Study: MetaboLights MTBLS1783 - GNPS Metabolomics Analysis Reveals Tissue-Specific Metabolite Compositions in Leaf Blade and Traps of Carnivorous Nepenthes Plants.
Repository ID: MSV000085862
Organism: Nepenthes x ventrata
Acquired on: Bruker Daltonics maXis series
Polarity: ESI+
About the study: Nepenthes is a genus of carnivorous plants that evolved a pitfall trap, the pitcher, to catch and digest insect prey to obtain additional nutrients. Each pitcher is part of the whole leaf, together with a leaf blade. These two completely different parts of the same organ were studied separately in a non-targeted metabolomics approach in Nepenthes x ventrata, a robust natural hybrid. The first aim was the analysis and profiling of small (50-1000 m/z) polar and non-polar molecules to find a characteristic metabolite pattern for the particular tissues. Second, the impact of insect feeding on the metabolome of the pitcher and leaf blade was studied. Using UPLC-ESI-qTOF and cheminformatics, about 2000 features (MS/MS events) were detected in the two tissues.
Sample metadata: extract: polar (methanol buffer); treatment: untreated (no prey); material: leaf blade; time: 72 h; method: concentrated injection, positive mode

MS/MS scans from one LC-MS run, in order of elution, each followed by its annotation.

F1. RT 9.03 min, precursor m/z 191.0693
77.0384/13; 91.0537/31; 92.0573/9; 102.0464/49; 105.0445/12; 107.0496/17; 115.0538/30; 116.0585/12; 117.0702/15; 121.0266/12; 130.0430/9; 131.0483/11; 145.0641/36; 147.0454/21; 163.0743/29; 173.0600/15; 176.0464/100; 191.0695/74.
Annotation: Ion formula C11H11O3+; adduct and structure open.
Peak formulas, by exact mass: m/z 191.0695 C11H11O3+ precursor; m/z 176.0464 C10H8O3+•; m/z 173.0600 C11H9O2+; m/z 163.0743 C10H11O2+; m/z 145.0641 C10H9O+; m/z 131.0483 C9H7O+; m/z 117.0702 C9H9+; m/z 115.0538 C9H7+; m/z 107.0496 C7H7O+; m/z 102.0464 C8H6+•; m/z 91.0537 C7H7+; m/z 77.0384 C6H5+

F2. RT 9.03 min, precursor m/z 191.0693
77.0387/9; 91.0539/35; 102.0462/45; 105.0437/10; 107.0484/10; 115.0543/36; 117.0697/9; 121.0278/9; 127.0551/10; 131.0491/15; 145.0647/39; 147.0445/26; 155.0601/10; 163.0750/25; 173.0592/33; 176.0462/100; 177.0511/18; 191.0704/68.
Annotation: Ion formula C11H11O3+; adduct and structure open.
Peak formulas, by exact mass: m/z 191.0704 C11H11O3+ precursor; m/z 176.0462 C10H8O3+•; m/z 173.0592 C11H9O2+; m/z 163.0750 C10H11O2+; m/z 147.0445 C9H7O2+; m/z 145.0647 C10H9O+; m/z 131.0491 C9H7O+; m/z 127.0551 C10H7+; m/z 121.0278 C7H5O2+; m/z 117.0697 C9H9+; m/z 115.0543 C9H7+; m/z 107.0484 C7H7O+; m/z 102.0462 C8H6+•; m/z 91.0539 C7H7+; m/z 77.0387 C6H5+

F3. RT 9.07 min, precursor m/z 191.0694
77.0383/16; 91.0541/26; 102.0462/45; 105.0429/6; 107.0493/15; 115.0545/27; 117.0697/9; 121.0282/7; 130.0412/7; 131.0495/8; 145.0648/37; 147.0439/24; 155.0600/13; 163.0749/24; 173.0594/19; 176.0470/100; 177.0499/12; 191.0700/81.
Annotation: Ion formula C11H11O3+; adduct and structure open.
Peak formulas, by exact mass: m/z 191.0700 C11H11O3+ precursor; m/z 176.0470 C10H8O3+•; m/z 173.0594 C11H9O2+; m/z 163.0749 C10H11O2+; m/z 147.0439 C9H7O2+; m/z 145.0648 C10H9O+; m/z 131.0495 C9H7O+; m/z 121.0282 C7H5O2+; m/z 117.0697 C9H9+; m/z 115.0545 C9H7+; m/z 107.0493 C7H7O+; m/z 102.0462 C8H6+•; m/z 91.0541 C7H7+; m/z 77.0383 C6H5+

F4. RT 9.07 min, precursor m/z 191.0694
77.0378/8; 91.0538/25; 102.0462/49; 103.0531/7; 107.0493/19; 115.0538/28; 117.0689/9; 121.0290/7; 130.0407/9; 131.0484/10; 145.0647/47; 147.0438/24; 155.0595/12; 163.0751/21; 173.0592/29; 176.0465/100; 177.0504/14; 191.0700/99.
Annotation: C11H11O3+; most likely C11H10O3 as [M+H]+. No structure assigned.
Peak formulas, by exact mass: m/z 191.0700 C11H11O3+ precursor; m/z 176.0465 C10H8O3+•; m/z 173.0592 C11H9O2+; m/z 163.0751 C10H11O2+; m/z 147.0438 C9H7O2+; m/z 145.0647 C10H9O+; m/z 131.0484 C9H7O+; m/z 121.0290 C7H5O2+; m/z 117.0689 C9H9+; m/z 115.0538 C9H7+; m/z 107.0493 C7H7O+; m/z 103.0531 C8H7+; m/z 102.0462 C8H6+•; m/z 91.0538 C7H7+; m/z 77.0378 C6H5+

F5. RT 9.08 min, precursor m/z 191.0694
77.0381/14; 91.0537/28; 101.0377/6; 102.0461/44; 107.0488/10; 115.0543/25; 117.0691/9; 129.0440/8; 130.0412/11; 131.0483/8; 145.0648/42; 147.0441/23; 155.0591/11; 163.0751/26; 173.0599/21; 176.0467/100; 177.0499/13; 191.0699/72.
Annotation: Ion formula C11H11O3+; adduct and structure open.
Peak formulas, by exact mass: m/z 191.0699 C11H11O3+ precursor; m/z 176.0467 C10H8O3+•; m/z 173.0599 C11H9O2+; m/z 163.0751 C10H11O2+; m/z 147.0441 C9H7O2+; m/z 145.0648 C10H9O+; m/z 131.0483 C9H7O+; m/z 130.0412 C9H6O+•; m/z 117.0691 C9H9+; m/z 115.0543 C9H7+; m/z 107.0488 C7H7O+; m/z 102.0461 C8H6+•; m/z 101.0377 C8H5+; m/z 91.0537 C7H7+; m/z 77.0381 C6H5+

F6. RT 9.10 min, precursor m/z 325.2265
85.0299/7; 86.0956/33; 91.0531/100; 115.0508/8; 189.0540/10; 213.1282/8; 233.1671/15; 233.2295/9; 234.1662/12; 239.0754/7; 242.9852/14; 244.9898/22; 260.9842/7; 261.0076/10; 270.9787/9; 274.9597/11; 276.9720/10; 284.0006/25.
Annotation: Ion formula C21H29N2O+; adduct and structure open.
Peak formulas, by exact mass: m/z 213.1282 C15H17O+; m/z 91.0531 C7H7+; m/z 86.0956 C5H12N+

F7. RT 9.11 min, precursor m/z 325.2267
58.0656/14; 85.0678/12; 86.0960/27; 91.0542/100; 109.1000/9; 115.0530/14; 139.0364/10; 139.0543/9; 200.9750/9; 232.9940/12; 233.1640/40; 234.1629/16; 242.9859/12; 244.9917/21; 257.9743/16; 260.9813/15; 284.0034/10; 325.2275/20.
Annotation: Ion formula C21H29N2O+; adduct and structure open.
Peak formulas, by exact mass: m/z 325.2275 C21H29N2O+ precursor; m/z 233.1640 C14H21N2O+; m/z 139.0543 C11H7+; m/z 115.0530 C9H7+; m/z 109.1000 C8H13+; m/z 91.0542 C7H7+; m/z 86.0960 C5H12N+; m/z 58.0656 C3H8N+

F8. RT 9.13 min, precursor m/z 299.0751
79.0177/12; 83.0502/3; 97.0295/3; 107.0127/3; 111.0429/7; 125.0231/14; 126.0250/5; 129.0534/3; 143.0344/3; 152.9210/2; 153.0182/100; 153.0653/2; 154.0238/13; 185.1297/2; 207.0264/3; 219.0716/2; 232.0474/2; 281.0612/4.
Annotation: Ion formula C13H15O8+; adduct and structure open. Possibly formed in the source.
Peak formulas, by exact mass: m/z 153.0182 C7H5O4+; m/z 125.0231 C6H5O3+; m/z 111.0429 C6H7O2+; m/z 79.0177 C5H3O+

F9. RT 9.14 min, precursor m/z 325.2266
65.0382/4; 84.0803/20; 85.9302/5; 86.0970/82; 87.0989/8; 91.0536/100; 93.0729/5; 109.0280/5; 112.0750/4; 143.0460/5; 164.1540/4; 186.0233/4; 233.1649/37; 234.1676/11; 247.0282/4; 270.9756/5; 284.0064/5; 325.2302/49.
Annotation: Denatonium, CC[N+](CC)(CC(=O)Nc1c(C)cccc1C)Cc1ccccc1 or a close isomer (C21H29N2O, [M]+). Likely class: Carboxylic acids and derivatives.
Peak formulas, by exact mass: m/z 325.2302 C21H29N2O+ precursor; m/z 233.1649 C14H21N2O+; m/z 112.0750 C6H10NO+; m/z 91.0536 C7H7+; m/z 86.0970 C5H12N+; m/z 84.0803 C5H10N+; m/z 65.0382 C5H5+
Possible structures for C21H29N2O [M]+ (probability): 0.43 Denatonium, CC[N+](CC)(CC(=O)Nc1c(C)cccc1C)Cc1ccccc1; 0.57 none of these

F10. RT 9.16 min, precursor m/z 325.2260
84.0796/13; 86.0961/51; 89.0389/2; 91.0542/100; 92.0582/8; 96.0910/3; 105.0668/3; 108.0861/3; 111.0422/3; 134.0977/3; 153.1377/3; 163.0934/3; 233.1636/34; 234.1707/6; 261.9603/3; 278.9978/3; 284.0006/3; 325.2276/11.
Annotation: Denatonium, CC[N+](CC)(CC(=O)Nc1c(C)cccc1C)Cc1ccccc1 or a close isomer (C21H29N2O, [M]+). Likely class: Carboxylic acids and derivatives.
Peak formulas, by exact mass: m/z 325.2276 C21H29N2O+ precursor; m/z 233.1636 C14H21N2O+; m/z 91.0542 C7H7+; m/z 86.0961 C5H12N+; m/z 84.0796 C5H10N+
Possible structures for C21H29N2O [M]+ (probability): 0.43 Denatonium, CC[N+](CC)(CC(=O)Nc1c(C)cccc1C)Cc1ccccc1; 0.57 none of these

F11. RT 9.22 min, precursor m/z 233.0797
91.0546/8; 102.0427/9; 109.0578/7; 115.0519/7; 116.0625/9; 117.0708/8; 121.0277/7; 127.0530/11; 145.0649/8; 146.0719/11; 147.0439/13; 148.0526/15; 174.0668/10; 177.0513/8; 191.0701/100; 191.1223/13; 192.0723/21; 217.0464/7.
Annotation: C13H13O4+; most likely C13H12O4 as [M+H]+. No structure assigned.
Peak formulas, by exact mass: m/z 191.0701 C11H11O3+; m/z 148.0526 C9H8O2+•; m/z 147.0439 C9H7O2+; m/z 146.0719 C10H10O+•; m/z 145.0649 C10H9O+; m/z 127.0530 C10H7+; m/z 121.0277 C7H5O2+; m/z 117.0708 C9H9+; m/z 91.0546 C7H7+

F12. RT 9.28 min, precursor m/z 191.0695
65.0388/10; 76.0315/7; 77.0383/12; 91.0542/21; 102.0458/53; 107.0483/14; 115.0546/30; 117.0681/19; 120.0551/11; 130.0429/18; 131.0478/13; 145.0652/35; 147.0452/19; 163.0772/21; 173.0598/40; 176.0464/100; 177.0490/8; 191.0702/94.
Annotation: Ion formula C11H11O3+; adduct and structure open.
Peak formulas, by exact mass: m/z 191.0702 C11H11O3+ precursor; m/z 176.0464 C10H8O3+•; m/z 173.0598 C11H9O2+; m/z 145.0652 C10H9O+; m/z 131.0478 C9H7O+; m/z 115.0546 C9H7+; m/z 107.0483 C7H7O+; m/z 102.0458 C8H6+•; m/z 91.0542 C7H7+; m/z 77.0383 C6H5+; m/z 65.0388 C5H5+

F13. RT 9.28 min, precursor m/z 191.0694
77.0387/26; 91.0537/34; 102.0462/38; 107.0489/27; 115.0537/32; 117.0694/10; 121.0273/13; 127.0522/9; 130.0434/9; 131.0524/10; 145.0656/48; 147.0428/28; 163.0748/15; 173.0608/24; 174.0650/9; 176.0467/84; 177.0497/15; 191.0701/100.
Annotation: Ion formula C11H11O3+; adduct and structure open.
Peak formulas, by exact mass: m/z 191.0701 C11H11O3+ precursor; m/z 176.0467 C10H8O3+•; m/z 163.0748 C10H11O2+; m/z 147.0428 C9H7O2+; m/z 145.0656 C10H9O+; m/z 121.0273 C7H5O2+; m/z 117.0694 C9H9+; m/z 115.0537 C9H7+; m/z 107.0489 C7H7O+; m/z 102.0462 C8H6+•; m/z 91.0537 C7H7+; m/z 77.0387 C6H5+

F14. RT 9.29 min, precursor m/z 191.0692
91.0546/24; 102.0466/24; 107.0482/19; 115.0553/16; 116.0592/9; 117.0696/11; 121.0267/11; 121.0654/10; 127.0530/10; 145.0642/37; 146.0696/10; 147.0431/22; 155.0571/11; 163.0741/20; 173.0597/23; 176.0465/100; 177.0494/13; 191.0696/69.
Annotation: Ion formula C11H11O3+; adduct and structure open.
Peak formulas, by exact mass: m/z 191.0696 C11H11O3+ precursor; m/z 176.0465 C10H8O3+•; m/z 173.0597 C11H9O2+; m/z 163.0741 C10H11O2+; m/z 147.0431 C9H7O2+; m/z 145.0642 C10H9O+; m/z 127.0530 C10H7+; m/z 121.0654 C8H9O+; m/z 117.0696 C9H9+; m/z 107.0482 C7H7O+; m/z 102.0466 C8H6+•; m/z 91.0546 C7H7+

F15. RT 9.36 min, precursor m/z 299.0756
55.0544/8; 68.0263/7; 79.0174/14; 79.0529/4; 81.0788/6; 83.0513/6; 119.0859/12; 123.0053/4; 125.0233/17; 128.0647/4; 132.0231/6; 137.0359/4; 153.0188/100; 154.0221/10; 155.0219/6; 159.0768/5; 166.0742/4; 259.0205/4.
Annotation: Ion formula C13H15O8+; adduct and structure open.
Peak formulas, by exact mass: m/z 153.0188 C7H5O4+; m/z 125.0233 C6H5O3+; m/z 119.0859 C9H11+; m/z 79.0174 C5H3O+; m/z 55.0544 C4H7+
Possible structures (probability): 0.08 O=C(OC1COC2C(O)COC12)c1cc(O)c(O)c(O)c1 as [M+H]+; 0.06 CC1OC(O)C(OC(=O)c2cc(O)c(O)c(O)c2)C(O)C1O as [M+H-H2O]+ (in silico); 0.06 CC(O)C(O)C(O)C(C=O)OC(=O)c1cc(O)c(O)c(O)c1 as [M+H-H2O]+ (in silico); 0.05 CC1OC(O)C(O)C(OC(=O)c2cc(O)c(O)c(O)c2)C1O as [M+H-H2O]+; 0.75 none of these

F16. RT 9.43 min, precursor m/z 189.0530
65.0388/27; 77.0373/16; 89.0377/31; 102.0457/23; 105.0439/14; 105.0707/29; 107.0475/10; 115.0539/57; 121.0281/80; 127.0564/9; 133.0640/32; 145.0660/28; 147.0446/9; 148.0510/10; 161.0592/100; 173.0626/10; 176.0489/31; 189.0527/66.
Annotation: Ion formula C11H9O3+; adduct and structure open.
Peak formulas, by exact mass: m/z 189.0527 C11H9O3+ precursor; m/z 161.0592 C10H9O2+; m/z 147.0446 C9H7O2+; m/z 133.0640 C9H9O+; m/z 121.0281 C7H5O2+; m/z 115.0539 C9H7+; m/z 105.0707 C8H9+; m/z 102.0457 C8H6+•; m/z 89.0377 C7H5+; m/z 77.0373 C6H5+; m/z 65.0388 C5H5+

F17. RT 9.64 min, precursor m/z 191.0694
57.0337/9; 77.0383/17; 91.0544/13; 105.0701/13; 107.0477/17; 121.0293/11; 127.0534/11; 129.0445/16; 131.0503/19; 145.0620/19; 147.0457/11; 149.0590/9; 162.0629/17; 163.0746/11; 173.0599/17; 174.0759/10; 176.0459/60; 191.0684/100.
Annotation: Ion formula C11H11O3+; adduct and structure open.
Peak formulas, by exact mass: m/z 191.0684 C11H11O3+ precursor; m/z 176.0459 C10H8O3+•; m/z 173.0599 C11H9O2+; m/z 163.0746 C10H11O2+; m/z 149.0590 C9H9O2+; m/z 127.0534 C10H7+; m/z 121.0293 C7H5O2+; m/z 107.0477 C7H7O+; m/z 105.0701 C8H9+; m/z 91.0544 C7H7+; m/z 77.0383 C6H5+; m/z 57.0337 C3H5O+
Possible structures for C11H10O3 [M+H]+ (probability): 0.20 Altechromone A, Cc1cc(=O)c2c(C)cc(O)cc2o1; 0.03 7-hydroxy-8-methyl-2H-chromene-3-carbaldehyde, Cc1c(O)ccc2c1OCC(C=O)=C2; 0.77 none of these

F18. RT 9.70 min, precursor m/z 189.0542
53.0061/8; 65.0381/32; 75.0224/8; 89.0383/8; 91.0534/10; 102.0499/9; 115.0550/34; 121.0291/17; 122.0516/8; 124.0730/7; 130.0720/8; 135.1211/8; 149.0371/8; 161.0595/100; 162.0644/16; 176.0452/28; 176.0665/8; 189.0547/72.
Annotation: C11H9O3+; most likely C11H8O3 as [M+H]+. No structure assigned.
Peak formulas, by exact mass: m/z 189.0547 C11H9O3+ precursor; m/z 176.0452 C10H8O3+•; m/z 161.0595 C10H9O2+; m/z 121.0291 C7H5O2+; m/z 115.0550 C9H7+; m/z 91.0534 C7H7+; m/z 89.0383 C7H5+; m/z 65.0381 C5H5+
Possible structures for C11H8O3 [M+H]+ (probability): 0.07 Isoplumbagin, CC1=CC(=O)c2cccc(O)c2C1=O; 0.04 Plumbagin, CC1=CC(=O)c2c(O)cccc2C1=O; 0.89 none of these

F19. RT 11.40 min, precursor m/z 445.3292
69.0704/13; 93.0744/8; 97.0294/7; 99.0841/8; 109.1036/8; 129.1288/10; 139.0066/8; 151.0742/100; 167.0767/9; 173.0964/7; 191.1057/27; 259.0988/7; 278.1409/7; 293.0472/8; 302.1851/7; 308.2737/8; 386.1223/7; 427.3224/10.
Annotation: Ion formula C28H45O4+; adduct and structure open.
Peak formulas, by exact mass: m/z 427.3224 C28H43O3+; m/z 191.1057 C12H15O2+; m/z 173.0964 C12H13O+; m/z 151.0742 C9H11O2+; m/z 97.0294 C5H5O2+; m/z 69.0704 C5H9+

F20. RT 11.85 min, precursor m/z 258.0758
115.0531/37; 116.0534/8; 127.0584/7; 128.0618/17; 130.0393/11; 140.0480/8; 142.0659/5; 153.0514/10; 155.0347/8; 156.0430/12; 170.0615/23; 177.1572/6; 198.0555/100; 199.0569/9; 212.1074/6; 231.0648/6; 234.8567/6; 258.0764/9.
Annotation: C14H12NO4+; most likely C14H11NO4 as [M+H]+. No structure assigned.
Peak formulas, by exact mass: m/z 258.0764 C14H12NO4+ precursor; m/z 231.0648 C13H11O4+; m/z 198.0555 C12H8NO2+; m/z 156.0430 C10H6NO+; m/z 155.0347 C7H7O4+; m/z 142.0659 C10H8N+; m/z 140.0480 C10H6N+; m/z 128.0618 C10H8+•; m/z 115.0531 C9H7+

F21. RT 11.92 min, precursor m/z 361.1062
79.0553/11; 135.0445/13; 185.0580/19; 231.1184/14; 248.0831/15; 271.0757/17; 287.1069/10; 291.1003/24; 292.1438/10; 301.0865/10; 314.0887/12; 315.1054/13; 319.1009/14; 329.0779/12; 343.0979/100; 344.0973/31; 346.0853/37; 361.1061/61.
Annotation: Ion formula C22H17O5+; adduct and structure open.
Peak formulas, by exact mass: m/z 361.1061 C22H17O5+ precursor; m/z 346.0853 C21H14O5+•; m/z 343.0979 C22H15O4+; m/z 329.0779 C21H13O4+; m/z 301.0865 C20H13O3+; m/z 291.1003 C19H15O3+; m/z 287.1069 C20H15O2+; m/z 271.0757 C19H11O2+; m/z 248.0831 C17H12O2+•; m/z 185.0580 C12H9O2+; m/z 135.0445 C8H7O2+

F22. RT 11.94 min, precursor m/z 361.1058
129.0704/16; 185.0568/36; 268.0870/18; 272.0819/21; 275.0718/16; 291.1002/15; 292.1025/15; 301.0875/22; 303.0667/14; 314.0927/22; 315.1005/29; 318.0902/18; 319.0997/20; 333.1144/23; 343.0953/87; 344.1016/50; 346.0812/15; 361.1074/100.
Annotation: C22H17O5+; most likely C22H16O5 as [M+H]+. No structure assigned.
Peak formulas, by exact mass: m/z 361.1074 C22H17O5+ precursor; m/z 346.0812 C21H14O5+•; m/z 344.1016 C22H16O4+•; m/z 343.0953 C22H15O4+; m/z 318.0902 C20H14O4+•; m/z 315.1005 C21H15O3+; m/z 314.0927 C21H14O3+•; m/z 303.0667 C19H11O4+; m/z 301.0875 C20H13O3+; m/z 291.1002 C19H15O3+; m/z 272.0819 C19H12O2+•; m/z 268.0870 C20H12O+•; m/z 129.0704 C10H9+

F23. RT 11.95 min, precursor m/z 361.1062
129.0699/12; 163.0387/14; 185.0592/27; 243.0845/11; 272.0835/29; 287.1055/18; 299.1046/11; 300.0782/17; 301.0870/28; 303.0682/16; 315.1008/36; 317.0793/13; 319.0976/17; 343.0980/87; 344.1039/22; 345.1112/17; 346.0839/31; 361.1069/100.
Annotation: Ion formula C22H17O5+; adduct and structure open.
Peak formulas, by exact mass: m/z 361.1069 C22H17O5+ precursor; m/z 346.0839 C21H14O5+•; m/z 343.0980 C22H15O4+; m/z 319.0976 C20H15O4+; m/z 317.0793 C20H13O4+; m/z 315.1008 C21H15O3+; m/z 301.0870 C20H13O3+; m/z 300.0782 C20H12O3+•; m/z 299.1046 C21H15O2+; m/z 287.1055 C20H15O2+; m/z 272.0835 C19H12O2+•; m/z 185.0592 C12H9O2+; m/z 163.0387 C9H7O3+; m/z 129.0699 C10H9+
Possible structures for C22H16O5 [M+H]+ (probability): 0.06 Cc1cc(O)c2c(c1)CC=C(C1=CC(=O)c3cc(C)cc(O)c3C1=O)C2=O; 0.04 Cc1cc(O)c2c(c1)C(=O)C(c1c(C)cc3cccc(O)c3c1O)=CC2=O (in silico); 0.90 none of these

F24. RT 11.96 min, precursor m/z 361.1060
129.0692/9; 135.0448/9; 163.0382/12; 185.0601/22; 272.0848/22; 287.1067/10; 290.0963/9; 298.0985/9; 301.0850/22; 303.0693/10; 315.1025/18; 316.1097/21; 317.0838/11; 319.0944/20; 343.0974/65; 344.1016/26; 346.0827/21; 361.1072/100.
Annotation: C22H17O5+; most likely C22H16O5 as [M+H]+. No structure assigned.
Peak formulas, by exact mass: m/z 361.1072 C22H17O5+ precursor; m/z 346.0827 C21H14O5+•; m/z 343.0974 C22H15O4+; m/z 319.0944 C20H15O4+; m/z 316.1097 C21H16O3+•; m/z 315.1025 C21H15O3+; m/z 301.0850 C20H13O3+; m/z 298.0985 C21H14O2+•; m/z 287.1067 C20H15O2+; m/z 185.0601 C12H9O2+; m/z 163.0382 C9H7O3+; m/z 135.0448 C8H7O2+; m/z 129.0692 C10H9+

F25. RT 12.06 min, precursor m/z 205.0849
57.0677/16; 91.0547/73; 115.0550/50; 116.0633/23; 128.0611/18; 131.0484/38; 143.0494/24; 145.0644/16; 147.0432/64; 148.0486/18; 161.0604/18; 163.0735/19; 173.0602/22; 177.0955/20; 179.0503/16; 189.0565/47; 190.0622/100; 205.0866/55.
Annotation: Ion formula C12H13O3+; adduct and structure open.
Peak formulas, by exact mass: m/z 205.0866 C12H13O3+ precursor; m/z 190.0622 C11H10O3+•; m/z 173.0602 C11H9O2+; m/z 161.0604 C10H9O2+; m/z 147.0432 C9H7O2+; m/z 145.0644 C10H9O+; m/z 143.0494 C10H7O+; m/z 131.0484 C9H7O+; m/z 128.0611 C10H8+•; m/z 115.0550 C9H7+; m/z 91.0547 C7H7+

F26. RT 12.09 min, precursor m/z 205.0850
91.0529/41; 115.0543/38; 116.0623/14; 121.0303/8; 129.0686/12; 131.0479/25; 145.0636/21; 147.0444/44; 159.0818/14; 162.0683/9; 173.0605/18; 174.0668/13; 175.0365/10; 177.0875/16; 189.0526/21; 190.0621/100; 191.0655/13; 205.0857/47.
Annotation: Ion formula C12H13O3+; adduct and structure open.
Peak formulas, by exact mass: m/z 205.0857 C12H13O3+ precursor; m/z 190.0621 C11H10O3+•; m/z 174.0668 C11H10O2+•; m/z 173.0605 C11H9O2+; m/z 147.0444 C9H7O2+; m/z 145.0636 C10H9O+; m/z 131.0479 C9H7O+; m/z 129.0686 C10H9+; m/z 116.0623 C9H8+•; m/z 115.0543 C9H7+; m/z 91.0529 C7H7+

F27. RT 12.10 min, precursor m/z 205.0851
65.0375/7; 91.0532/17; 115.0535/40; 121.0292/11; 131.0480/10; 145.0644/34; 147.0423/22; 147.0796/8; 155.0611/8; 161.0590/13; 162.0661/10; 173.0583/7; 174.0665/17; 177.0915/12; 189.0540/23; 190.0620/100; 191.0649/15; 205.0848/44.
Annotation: Ion formula C12H13O3+; adduct and structure open.
Peak formulas, by exact mass: m/z 205.0848 C12H13O3+ precursor; m/z 190.0620 C11H10O3+•; m/z 189.0540 C11H9O3+; m/z 177.0915 C11H13O2+; m/z 174.0665 C11H10O2+•; m/z 173.0583 C11H9O2+; m/z 161.0590 C10H9O2+; m/z 147.0796 C10H11O+; m/z 145.0644 C10H9O+; m/z 131.0480 C9H7O+; m/z 121.0292 C7H5O2+; m/z 115.0535 C9H7+; m/z 91.0532 C7H7+; m/z 65.0375 C5H5+

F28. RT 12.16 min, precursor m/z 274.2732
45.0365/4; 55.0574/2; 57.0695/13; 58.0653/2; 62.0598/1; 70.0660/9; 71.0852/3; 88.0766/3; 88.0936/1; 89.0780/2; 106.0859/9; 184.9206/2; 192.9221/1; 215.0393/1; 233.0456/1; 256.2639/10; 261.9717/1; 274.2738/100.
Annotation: Formula C16H35NO2, ion [M+H]+. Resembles Lauryldiethanolamine (CCCCCCCCCCCCN(CCO)CCO) but not peak for peak; possibly an isomer. The spectrum does not place double bonds or branches.
Peak formulas, by exact mass: m/z 274.2738 C16H36NO2+ precursor; m/z 256.2639 C16H34NO+; m/z 106.0859 C4H12NO2+; m/z 88.0766 C4H10NO+; m/z 71.0852 C5H11+; m/z 70.0660 C4H8N+; m/z 62.0598 C2H8NO+; m/z 58.0653 C3H8N+; m/z 57.0695 C4H9+

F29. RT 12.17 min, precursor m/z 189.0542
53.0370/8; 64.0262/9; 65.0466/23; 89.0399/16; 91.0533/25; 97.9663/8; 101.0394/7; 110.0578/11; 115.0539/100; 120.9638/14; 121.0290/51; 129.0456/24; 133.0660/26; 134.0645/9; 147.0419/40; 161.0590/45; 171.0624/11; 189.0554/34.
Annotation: Ion formula C11H9O3+; adduct and structure open. Possibly formed in the source.
Peak formulas, by exact mass: m/z 189.0554 C11H9O3+ precursor; m/z 161.0590 C10H9O2+; m/z 121.0290 C7H5O2+; m/z 115.0539 C9H7+; m/z 101.0394 C8H5+; m/z 91.0533 C7H7+
